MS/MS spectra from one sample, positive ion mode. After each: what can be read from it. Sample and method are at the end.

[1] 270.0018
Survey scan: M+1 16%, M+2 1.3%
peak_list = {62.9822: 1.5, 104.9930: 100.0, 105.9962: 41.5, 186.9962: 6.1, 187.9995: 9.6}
No confident match or formula. RT = 7.3 min CE 35.

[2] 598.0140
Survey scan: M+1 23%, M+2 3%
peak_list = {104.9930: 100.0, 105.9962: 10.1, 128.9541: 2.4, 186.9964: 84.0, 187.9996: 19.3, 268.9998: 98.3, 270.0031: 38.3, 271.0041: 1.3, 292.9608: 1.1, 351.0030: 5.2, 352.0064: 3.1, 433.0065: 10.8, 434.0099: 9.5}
Not annotated. RT = 7.5 min CE 35.

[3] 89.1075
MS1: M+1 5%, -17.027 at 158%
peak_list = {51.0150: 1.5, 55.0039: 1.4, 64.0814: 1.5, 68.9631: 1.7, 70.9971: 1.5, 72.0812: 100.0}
Likely formula C4H12N2 ([M+H]+, ion C4H13N2+). Confidence 0.77. RT = 7.8 min CE 35.
Structure candidates for C4H12N2 [M+H]+, most likely first: 8% Putrescine, NCCCCN | 5% 1,1-Dimethylethylenediamine, CN(C)CCN | 5% N'-methylpropane-1,3-diamine, CNCCCN | 4% N-Ethylethylenediamine, CCNCCN | 78% other

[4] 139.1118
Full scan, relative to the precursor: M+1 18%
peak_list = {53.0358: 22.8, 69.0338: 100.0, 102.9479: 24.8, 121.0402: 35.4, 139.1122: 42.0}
Ion formula C9H15O+; adduct and structure open. Confidence 1.00. RT = 8.3 min CE 35.
Structure candidates for C9H14O [M+H]+, most likely first: 37% Isophorone, CC1=CC(=O)CC(C)(C)C1 | 4% 2-methyl-5-methylidenehept-1-en-3-one, C=C(CC)CC(=O)C(=C)C | 3% Nona-2,5-dien-4-one, CC=CC(=O)C=CCCC | 56% other

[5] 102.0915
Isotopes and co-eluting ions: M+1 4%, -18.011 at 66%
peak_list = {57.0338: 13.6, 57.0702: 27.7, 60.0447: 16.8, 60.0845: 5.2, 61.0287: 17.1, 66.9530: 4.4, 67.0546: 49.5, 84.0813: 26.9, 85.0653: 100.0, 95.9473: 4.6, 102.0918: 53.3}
Ion formula C5H12NO+; adduct and structure open. Confidence 1.00. RT = 8.5 min CE 35.

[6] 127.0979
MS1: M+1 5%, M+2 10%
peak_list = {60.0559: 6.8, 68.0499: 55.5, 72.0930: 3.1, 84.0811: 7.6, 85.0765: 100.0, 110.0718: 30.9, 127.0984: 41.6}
Peaks explained: 110.0718 C5H8N3+, 85.0765 C4H9N2+, 68.0499 C4H6N+. Likely formula C5H10N4 ([M+H]+, ion C5H11N4+). Confidence 0.86. RT = 8.6 min CE 35.
Structure candidates for C5H10N4 [M+H]+, most likely first: 32% 2-(3-cyanopropyl)guanidine, N#CCCCN=C(N)N | 5% 5-methyl-4,5-dihydropyrimidine-2,6-diamine, CC1CN=C(N)N=C1N | 4% 5,5-dimethyl-2H-1,2,4-triazin-3-amine, CC1(C)C=NNC(N)=N1 | 3% N=C(N)N1CCCC1=N (in silico) | 56% other

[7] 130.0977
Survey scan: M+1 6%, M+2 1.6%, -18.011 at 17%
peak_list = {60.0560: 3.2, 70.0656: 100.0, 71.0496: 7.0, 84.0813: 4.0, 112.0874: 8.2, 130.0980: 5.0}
Ion formula C5H12N3O+; adduct and structure open. May be an in-source fragment. Confidence 1.00. RT = 8.6 min CE 35.

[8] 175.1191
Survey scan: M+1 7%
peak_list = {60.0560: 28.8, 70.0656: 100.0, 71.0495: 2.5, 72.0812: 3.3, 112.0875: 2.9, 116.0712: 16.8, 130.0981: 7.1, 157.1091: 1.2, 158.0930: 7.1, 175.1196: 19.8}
Main product ions: 116.0712 C5H10NO2+, 70.0656 C4H8N+. Neutral formula C6H14N4O2 ([M+H]+); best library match Arginine, SMILES N=C(N)NCCCC(N)C(=O)O. RT = 8.6 min CE 35.

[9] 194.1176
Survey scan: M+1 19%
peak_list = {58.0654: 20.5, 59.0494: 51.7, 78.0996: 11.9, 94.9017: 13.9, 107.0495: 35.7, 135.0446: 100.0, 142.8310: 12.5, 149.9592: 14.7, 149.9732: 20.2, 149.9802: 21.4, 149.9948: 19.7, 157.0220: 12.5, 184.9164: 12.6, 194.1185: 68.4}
Ion formula C11H16NO2+; adduct and structure open. Confidence 1.00. RT = 9.0 min CE 35.
Structure candidates for C11H16NO2 [M]+, most likely first: 30% (4-carboxyphenyl)methyl-trimethylazanium, C[N+](C)(C)Cc1ccc(C(=O)O)cc1 | 70% other

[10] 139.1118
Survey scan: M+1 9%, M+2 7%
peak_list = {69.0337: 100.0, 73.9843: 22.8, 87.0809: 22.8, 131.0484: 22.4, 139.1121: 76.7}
Ion formula C9H15O+; adduct and structure open. Confidence 1.00. RT = 9.3 min CE 35.
Structure candidates for C9H14O [M+H]+, most likely first: 34% Isophorone, CC1=CC(=O)CC(C)(C)C1 | 66% other

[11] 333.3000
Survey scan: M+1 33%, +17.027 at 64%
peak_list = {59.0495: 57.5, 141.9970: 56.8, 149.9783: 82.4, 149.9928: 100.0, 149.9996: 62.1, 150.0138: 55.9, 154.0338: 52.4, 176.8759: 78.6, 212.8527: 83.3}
Not annotated. RT = 9.6 min CE 35.

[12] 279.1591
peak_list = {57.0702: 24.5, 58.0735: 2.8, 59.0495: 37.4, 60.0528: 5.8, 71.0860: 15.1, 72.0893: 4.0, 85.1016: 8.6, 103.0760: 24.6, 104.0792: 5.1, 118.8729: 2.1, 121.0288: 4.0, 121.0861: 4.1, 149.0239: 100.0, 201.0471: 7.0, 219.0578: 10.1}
Likely formula C16H22O4 ([M+H]+, ion C16H23O4+). Confidence 0.99. RT = 10.0 min CE 35.
Structure candidates for C16H22O4 [M+H]+, most likely first: 30% MEHP, CCCCC(CC)COC(=O)c1ccccc1C(=O)O | 11% Dibutyl phthalate, CCCCOC(=O)c1ccccc1C(=O)OCCCC | 6% Diisobutyl phthalate, CC(C)COC(=O)c1ccccc1C(=O)OCC(C)C | 6% Octyl hydrogen phthalate, CCCCCCCCOC(=O)c1ccccc1C(=O)O | 47% other

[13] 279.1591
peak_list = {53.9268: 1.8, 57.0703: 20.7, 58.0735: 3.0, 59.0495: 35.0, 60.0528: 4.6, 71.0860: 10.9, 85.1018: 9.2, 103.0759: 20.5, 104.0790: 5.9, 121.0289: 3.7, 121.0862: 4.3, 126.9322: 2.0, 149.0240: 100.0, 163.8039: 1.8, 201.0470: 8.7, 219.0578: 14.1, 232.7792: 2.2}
Ion formula C16H23O4+; adduct and structure open. Confidence 1.00. RT = 10.6 min CE 35.
Structure candidates for C16H22O4 [M+H]+, most likely first: 15% Diisobutyl phthalate, CC(C)COC(=O)c1ccccc1C(=O)OCC(C)C | 7% Octyl hydrogen phthalate, CCCCCCCCOC(=O)c1ccccc1C(=O)O | 5% Dibutyl phthalate, CCCCOC(=O)c1ccccc1C(=O)OCCCC | 73% other

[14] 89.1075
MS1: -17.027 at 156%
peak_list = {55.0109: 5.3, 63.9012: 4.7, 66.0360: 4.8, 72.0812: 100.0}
Likely formula C4H12N2 ([M+H]+, ion C4H13N2+). Confidence 0.92. RT = 11.0 min CE 35.
Structure candidates for C4H12N2 [M+H]+, most likely first: 37% Putrescine, NCCCCN | 6% 1,1-Dimethylethylenediamine, CN(C)CCN | 5% N-Ethylethylenediamine, CCNCCN | 52% other

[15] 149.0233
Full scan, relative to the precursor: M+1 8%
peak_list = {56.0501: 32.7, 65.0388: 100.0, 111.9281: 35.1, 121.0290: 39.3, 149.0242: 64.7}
Ion formula C8H5O3+; adduct and structure open. Confidence 1.00. RT = 11.9 min CE 35.

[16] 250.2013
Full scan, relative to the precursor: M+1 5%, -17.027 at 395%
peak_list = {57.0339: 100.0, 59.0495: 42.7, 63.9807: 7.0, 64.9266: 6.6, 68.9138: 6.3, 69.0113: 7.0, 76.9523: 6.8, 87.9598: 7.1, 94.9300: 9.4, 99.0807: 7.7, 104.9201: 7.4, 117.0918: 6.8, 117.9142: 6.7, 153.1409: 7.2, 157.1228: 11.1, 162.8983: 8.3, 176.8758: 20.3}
Ion formula C12H28NO4+; adduct and structure open. Another ion of the same compound would help confirm this. Confidence 0.97. RT = 12.3 min CE 35.

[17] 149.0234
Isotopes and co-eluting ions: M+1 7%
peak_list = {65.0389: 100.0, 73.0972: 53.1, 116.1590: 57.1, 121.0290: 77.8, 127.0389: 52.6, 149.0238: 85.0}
Ion formula C8H5O3+; adduct and structure open. Confidence 1.00. RT = 12.4 min CE 35.

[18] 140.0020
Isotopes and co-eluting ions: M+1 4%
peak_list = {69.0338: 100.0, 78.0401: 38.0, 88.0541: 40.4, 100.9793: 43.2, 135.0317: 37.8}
No confident match or formula. RT = 13.0 min CE 35.

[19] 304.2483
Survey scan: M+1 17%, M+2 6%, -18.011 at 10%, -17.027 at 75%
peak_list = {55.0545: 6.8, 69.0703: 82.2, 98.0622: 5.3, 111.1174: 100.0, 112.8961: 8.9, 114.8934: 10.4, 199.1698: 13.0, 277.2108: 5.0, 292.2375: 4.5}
C16H30O4, seen as [M+NH4]+; assigned to 2,2,4-Trimethyl-1,3-pentadienol diisobutyrate, CC(C)C(=O)OCC(C)(C)C(OC(=O)C(C)C)C(C)C. Confidence 0.91. RT = 13.5 min CE 35.
Structure candidates for C16H30O4 [M+NH4]+, most likely first: 91% 2,2,4-Trimethyl-1,3-pentadienol diisobutyrate, CC(C)C(=O)OCC(C)(C)C(OC(=O)C(C)C)C(C)C | 9% other

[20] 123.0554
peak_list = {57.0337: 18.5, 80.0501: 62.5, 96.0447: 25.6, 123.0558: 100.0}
Assigned ions: 96.0447 C5H6NO+, 80.0501 C5H6N+, 57.0337 C3H5O+. Likely formula C6H6N2O ([M+H]+, ion C6H7N2O+). Confidence 0.93. RT = 14.1 min CE 35.
Structure candidates for C6H6N2O [M+H]+, most likely first: 49% Nicotinamide, NC(=O)c1cccnc1 | 24% Isonicotinamide, NC(=O)c1ccncc1 | 3% 4H-pyrrolo[1,2-e][1,2,5]oxadiazine, C1=NOc2cccn2C1 | 24% other

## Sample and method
Organism: Vibrio cholerae
MS platform: Thermo Fusion Orbitrap
Study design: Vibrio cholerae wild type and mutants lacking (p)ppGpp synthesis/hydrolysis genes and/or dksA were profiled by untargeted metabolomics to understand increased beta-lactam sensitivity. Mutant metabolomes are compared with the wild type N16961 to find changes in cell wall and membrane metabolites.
Material: bacterial cells
Method: hilic pos
Strain: N16961 background
This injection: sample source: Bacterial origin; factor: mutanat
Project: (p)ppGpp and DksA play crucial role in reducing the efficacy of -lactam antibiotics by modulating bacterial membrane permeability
